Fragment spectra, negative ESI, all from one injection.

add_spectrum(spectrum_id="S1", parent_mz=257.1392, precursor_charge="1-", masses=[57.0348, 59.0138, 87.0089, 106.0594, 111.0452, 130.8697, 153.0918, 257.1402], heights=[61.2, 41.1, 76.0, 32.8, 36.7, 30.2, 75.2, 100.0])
The ion is C13H21O5-. Eluted at 625 s. CE 30.
Peaks: 257.1402 = C13H21O5- precursor | 153.0918 = C9H13O2- | 111.0452 = C6H7O2- | 87.0089 = C3H3O3- | 59.0138 = C2H3O2- | 57.0348 = C3H5O-

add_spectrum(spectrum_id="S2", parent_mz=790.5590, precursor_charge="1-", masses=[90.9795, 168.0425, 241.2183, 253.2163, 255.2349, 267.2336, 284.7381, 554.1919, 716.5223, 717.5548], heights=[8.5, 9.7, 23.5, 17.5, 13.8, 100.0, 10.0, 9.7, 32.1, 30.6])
Level 3: PC 15:0_17:1 | C40H78NO8P | [M+CH3COO]-. Eluted at 625 s. CE 30.
Peaks: 716.5223 = C39H75NO8P- | 267.2336 = C17H31O2- | 253.2163 = C16H29O2- | 241.2183 = C15H29O2- | 168.0425 = C4H11NO4P-

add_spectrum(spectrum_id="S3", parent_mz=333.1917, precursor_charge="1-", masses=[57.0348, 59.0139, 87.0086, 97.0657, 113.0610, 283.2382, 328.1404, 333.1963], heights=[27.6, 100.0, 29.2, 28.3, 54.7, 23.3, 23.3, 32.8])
The ion is C16H29O7-. This ion alone may not settle the call. Eluted at 624 s. CE 30.
Peaks: 113.0610 = C6H9O2- | 97.0657 = C6H9O- | 87.0086 = C3H3O3- | 59.0139 = C2H3O2- | 57.0348 = C3H5O-

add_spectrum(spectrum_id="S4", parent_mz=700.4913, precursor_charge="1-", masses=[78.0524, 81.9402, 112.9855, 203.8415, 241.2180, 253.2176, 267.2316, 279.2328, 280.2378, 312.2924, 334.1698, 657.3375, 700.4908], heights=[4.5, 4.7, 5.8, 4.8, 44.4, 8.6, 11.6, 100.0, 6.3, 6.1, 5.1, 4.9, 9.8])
Ion formula probably C38H71NO8P-. Eluted at 622 s. CE 30.
Peaks: 700.4908 = C38H71NO8P- precursor | 279.2328 = C18H31O2- | 253.2176 = C16H29O2- | 241.2180 = C15H29O2-

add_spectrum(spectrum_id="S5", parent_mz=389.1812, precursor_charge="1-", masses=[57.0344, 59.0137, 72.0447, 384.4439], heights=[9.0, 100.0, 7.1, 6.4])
The ion is C18H29O9-. Eluted at 625 s. CE 30.
Peaks: 59.0137 = C2H3O2- | 57.0344 = C3H5O-

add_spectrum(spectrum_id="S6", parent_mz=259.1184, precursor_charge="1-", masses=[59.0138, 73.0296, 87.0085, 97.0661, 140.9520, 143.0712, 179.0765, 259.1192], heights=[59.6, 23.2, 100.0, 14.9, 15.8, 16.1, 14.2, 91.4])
The ion is C12H19O6-. Eluted at 625 s. CE 30.
Peaks: 259.1192 = C12H19O6- precursor | 143.0712 = C7H11O3- | 97.0661 = C6H9O- | 87.0085 = C3H3O3- | 73.0296 = C3H5O2- | 59.0138 = C2H3O2-

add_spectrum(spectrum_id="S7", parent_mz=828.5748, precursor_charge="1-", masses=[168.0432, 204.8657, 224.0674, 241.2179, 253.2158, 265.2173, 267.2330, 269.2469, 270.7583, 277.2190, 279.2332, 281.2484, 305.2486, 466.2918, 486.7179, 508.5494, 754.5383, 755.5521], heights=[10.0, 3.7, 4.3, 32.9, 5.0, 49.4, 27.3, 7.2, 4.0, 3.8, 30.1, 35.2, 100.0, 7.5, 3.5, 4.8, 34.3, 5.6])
Lipid: PC 35:3 (C43H80NO8P, [M+CH3COO]-). Only the total of carbons and double bonds is known. Eluted at 623 s. CE 30.
Peaks: 754.5383 = C42H77NO8P- | 305.2486 = C20H33O2- | 281.2484 = C18H33O2- | 279.2332 = C18H31O2- | 267.2330 = C17H31O2- | 265.2173 = C17H29O2- | 241.2179 = C15H29O2- | 168.0432 = C4H11NO4P-

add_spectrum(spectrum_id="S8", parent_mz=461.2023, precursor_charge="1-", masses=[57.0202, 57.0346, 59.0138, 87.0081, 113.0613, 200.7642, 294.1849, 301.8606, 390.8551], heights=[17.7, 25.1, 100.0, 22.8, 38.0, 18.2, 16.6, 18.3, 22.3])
The ion is C21H33O11-. Eluted at 624 s. CE 30.
Peaks: 113.0613 = C6H9O2- | 87.0081 = C3H3O3- | 59.0138 = C2H3O2- | 57.0346 = C3H5O-

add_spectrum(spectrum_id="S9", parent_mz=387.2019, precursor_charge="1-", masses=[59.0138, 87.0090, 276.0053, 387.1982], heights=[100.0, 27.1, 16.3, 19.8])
The ion is C19H31O8-. Eluted at 625 s. CE 30.
Peaks: 387.1982 = C19H31O8- precursor | 87.0090 = C3H3O3- | 59.0138 = C2H3O2-

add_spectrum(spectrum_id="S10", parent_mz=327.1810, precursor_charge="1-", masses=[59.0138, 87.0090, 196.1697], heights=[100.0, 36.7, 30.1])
The ion is C17H27O6-. Eluted at 626 s. CE 30.
Peaks: 87.0090 = C3H3O3- | 59.0138 = C2H3O2-

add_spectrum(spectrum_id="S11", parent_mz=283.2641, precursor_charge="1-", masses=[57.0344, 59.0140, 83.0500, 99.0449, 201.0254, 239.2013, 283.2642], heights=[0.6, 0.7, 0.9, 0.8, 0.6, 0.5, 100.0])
The ion is C18H35O2-. Class: Fatty Acyls. Possibly formed in the source. Eluted at 624 s. CE 30.
Peaks: 283.2642 = C18H35O2- precursor | 239.2013 = C15H27O2- | 99.0449 = C5H7O2- | 83.0500 = C5H7O- | 59.0140 = C2H3O2- | 57.0344 = C3H5O-

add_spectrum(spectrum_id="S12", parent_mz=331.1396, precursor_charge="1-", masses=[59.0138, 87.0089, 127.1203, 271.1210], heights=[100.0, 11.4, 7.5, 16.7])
The ion is C15H23O8-. Eluted at 622 s. CE 30.
Peaks: 87.0089 = C3H3O3- | 59.0138 = C2H3O2-

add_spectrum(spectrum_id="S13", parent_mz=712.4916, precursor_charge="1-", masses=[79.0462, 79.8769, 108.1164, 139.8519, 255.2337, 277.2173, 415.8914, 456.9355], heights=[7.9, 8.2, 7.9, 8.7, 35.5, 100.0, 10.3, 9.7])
Ion C39H71NO8P-, likely [M-H]- of C39H72NO8P; structure open. Class: Glycerophospholipids. Eluted at 624 s. CE 30.
Peaks: 277.2173 = C18H29O2- | 255.2337 = C16H31O2-

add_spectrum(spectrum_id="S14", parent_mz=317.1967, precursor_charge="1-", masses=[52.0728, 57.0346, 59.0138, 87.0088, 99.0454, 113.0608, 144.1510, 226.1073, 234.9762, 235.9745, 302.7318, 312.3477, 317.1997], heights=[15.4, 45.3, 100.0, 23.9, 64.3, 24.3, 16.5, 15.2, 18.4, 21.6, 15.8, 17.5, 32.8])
The ion is C16H29O6-. Eluted at 625 s. CE 30.
Peaks: 317.1997 = C16H29O6- precursor | 113.0608 = C6H9O2- | 99.0454 = C5H7O2- | 87.0088 = C3H3O3- | 59.0138 = C2H3O2- | 57.0346 = C3H5O-

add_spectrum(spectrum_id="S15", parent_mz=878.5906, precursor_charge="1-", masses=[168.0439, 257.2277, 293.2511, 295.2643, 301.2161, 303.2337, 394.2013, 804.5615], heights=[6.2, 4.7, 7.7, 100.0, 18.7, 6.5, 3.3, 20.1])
Ion formula probably C49H85NO10P-. Eluted at 622 s. CE 30.
Peaks: 303.2337 = C20H31O2- | 295.2643 = C19H35O2- | 257.2277 = C19H29- | 168.0439 = C4H11NO4P-

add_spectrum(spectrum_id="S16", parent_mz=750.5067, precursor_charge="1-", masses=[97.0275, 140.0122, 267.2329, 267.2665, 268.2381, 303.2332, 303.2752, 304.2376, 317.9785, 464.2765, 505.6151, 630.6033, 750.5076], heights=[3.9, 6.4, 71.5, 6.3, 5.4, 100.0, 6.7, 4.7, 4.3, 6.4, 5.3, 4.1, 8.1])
PE 17:1_20:4, C42H74NO8P, [M-H]-; phosphatidylethanolamine by its class-specific fragments. Eluted at 622 s. CE 30.
Peaks: 750.5076 = C42H73NO8P- precursor | 303.2332 = C20H31O2- | 267.2329 = C17H31O2- | 140.0122 = C2H7NO4P-

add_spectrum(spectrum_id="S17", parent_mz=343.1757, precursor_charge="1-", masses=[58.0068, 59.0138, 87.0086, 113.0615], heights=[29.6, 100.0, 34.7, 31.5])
The ion is C17H27O7-. Eluted at 625 s. CE 30.
Peaks: 113.0615 = C6H9O2- | 87.0086 = C3H3O3- | 59.0138 = C2H3O2-

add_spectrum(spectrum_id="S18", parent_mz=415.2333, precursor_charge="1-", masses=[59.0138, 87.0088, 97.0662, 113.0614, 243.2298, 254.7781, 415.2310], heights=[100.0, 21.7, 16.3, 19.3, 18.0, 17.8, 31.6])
The ion is C21H35O8-. Eluted at 622 s. CE 30.
Peaks: 415.2310 = C21H35O8- precursor | 113.0614 = C6H9O2- | 97.0662 = C6H9O- | 87.0088 = C3H3O3- | 59.0138 = C2H3O2-

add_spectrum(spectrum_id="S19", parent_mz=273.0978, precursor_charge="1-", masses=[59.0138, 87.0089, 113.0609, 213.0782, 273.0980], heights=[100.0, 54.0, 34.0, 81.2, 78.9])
The ion is C12H17O7-. Eluted at 622 s. CE 30.
Peaks: 273.0980 = C12H17O7- precursor | 113.0609 = C6H9O2- | 87.0089 = C3H3O3- | 59.0138 = C2H3O2-

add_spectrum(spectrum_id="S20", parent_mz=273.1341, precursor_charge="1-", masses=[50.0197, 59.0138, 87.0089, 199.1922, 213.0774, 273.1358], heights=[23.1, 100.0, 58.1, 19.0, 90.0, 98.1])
The ion is C13H21O6-. Eluted at 623 s. CE 30.
Peaks: 273.1358 = C13H21O6- precursor | 213.0774 = C10H13O5- | 87.0089 = C3H3O3- | 59.0138 = C2H3O2-

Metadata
Species: Caenorhabditis elegans
MS platform: Thermo Orbitrap ID-X Tribrid
Genotype: osm-8(dr170) mutant
Time: day 1 adult
Material: whole worms (day 1 adults)
Medium: NGM plates with OP50, 51 mM NaCl
Method: negative mode lipidomics, C18
Sample: sample source: C.Elegans tissue
Title: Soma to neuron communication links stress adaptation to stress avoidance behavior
